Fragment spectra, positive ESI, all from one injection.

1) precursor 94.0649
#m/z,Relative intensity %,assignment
51.025,6,
53.038,12,C4H5+ loss of C2H3N
78.033,7,C5H4N+ loss of CH4
92.052,2,
94.065,100,C6H8N+ precursor
Identity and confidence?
Composition C6H8N+; not identified further. Eluted at 821 s.

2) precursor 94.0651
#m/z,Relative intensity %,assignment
50.016,2,C4H2+•
53.038,7,C4H5+ loss of C2H3N
54.041,3,
78.032,2,
92.049,2,
94.065,100,C6H8N+ precursor
What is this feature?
Composition C6H8N+; not identified further. Eluted at 830 s.

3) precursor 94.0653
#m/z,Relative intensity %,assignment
45.950,2,
51.024,3,
52.031,9,
53.028,2,
53.038,5,C4H5+ loss of C2H3N
67.054,3,C5H7+ loss of HCN
79.039,4,
94.066,100,C6H8N+ precursor
Best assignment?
Composition C6H8N+; not identified further. Likely class: Pyridines and derivatives. Eluted at 832 s.
Ranked candidates: N-Methylpyridinium, C[n+]1ccccc1 as [M]+, p=20% | 2-Methylpyridine, Cc1ccccn1 as [M+H]+, p=16% | not listed, p=64%

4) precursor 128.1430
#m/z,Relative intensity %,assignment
55.053,17,C4H7+ loss of C4H11N
56.061,5,
57.070,11,C4H9+ loss of C4H9N
58.065,39,C3H8N+ loss of C5H10
59.059,13,
60.044,21,
69.069,4,C5H9+ loss of C3H9N
74.095,12,
83.084,9,
84.077,6,
85.076,7,
100.073,9,
100.111,13,C6H14N+ loss of C2H4
128.142,100,C8H18N+ precursor
Which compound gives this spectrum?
Ion C8H18N+, likely [M+H]+ of C8H17N; structure open. Eluted at 849 s.

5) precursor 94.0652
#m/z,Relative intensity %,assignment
51.022,10,C4H3+ loss of C2H5N
53.033,3,
53.038,3,C4H5+ loss of C2H3N
67.049,3,
78.033,5,C5H4N+ loss of CH4
92.049,7,
94.065,100,C6H8N+ precursor
What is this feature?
Ion C6H8N+, likely [M+H]+ of C6H7N; structure open. Eluted at 867 s.
Ranked candidates: 2-Methylpyridine, Cc1ccccn1 as [M+H]+, p=28% | 3-Methylpyridine, Cc1cccnc1 as [M+H]+, p=8% | 4-Methylpyridine, Cc1ccncc1 as [M+H]+, p=8% | N-Methylpyridinium, C[n+]1ccccc1 as [M]+, p=5% | not listed, p=51%

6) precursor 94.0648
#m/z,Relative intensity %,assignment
53.001,9,
53.038,15,C4H5+ loss of C2H3N
79.045,4,
94.065,100,C6H8N+ precursor
What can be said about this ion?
Composition C6H8N+; not identified further. Eluted at 879 s.

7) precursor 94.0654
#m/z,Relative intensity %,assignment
52.030,5,
53.039,14,C4H5+ loss of C2H3N
78.034,15,C5H4N+ loss of CH4
92.047,5,
94.065,100,C6H8N+ precursor
Which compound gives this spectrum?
Composition C6H8N+; not identified further. Eluted at 879 s.

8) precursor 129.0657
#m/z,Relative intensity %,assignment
46.066,57,C2H8N+ loss of C3HNO2
57.071,43,C4H9+ loss of CN2O2
58.066,35,C3H8N+ loss of C2HNO2
59.060,100,C2H7N2+ loss of C3H2O2
60.045,64,C2H6NO+ loss of C3H3NO
69.069,30,
70.070,38,
98.099,17,
98.950,33,
101.948,21,
107.974,21,
116.975,49,
119.971,24,
127.129,14,
Which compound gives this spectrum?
Ion C5H9N2O2+, likely [M+H]+ of C5H8N2O2; structure open. Eluted at 915 s.
Ranked candidates for C5H8N2O2 [M+H]+: 5,6-dihydro thymine, CC1CNC(=O)NC1=O, p=13% | 1-methyldiazinane-3,5-dione, CN1CC(=O)CC(=O)N1, p=7% | N-(1-isocyanatoethyl)acetamide, CC(=O)NC(C)N=C=O, p=3% | not listed, p=77%

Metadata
Organism: Dictyotales
Acquired on: UHPLC-ESI-MS qTof
Preparation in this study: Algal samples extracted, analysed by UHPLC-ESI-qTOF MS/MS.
Dataset: Dictyotales metabolomes and phylogeny project
Tags: Dictyotales, Biogeography, Chemotaxonomy, Phylogeny
Repository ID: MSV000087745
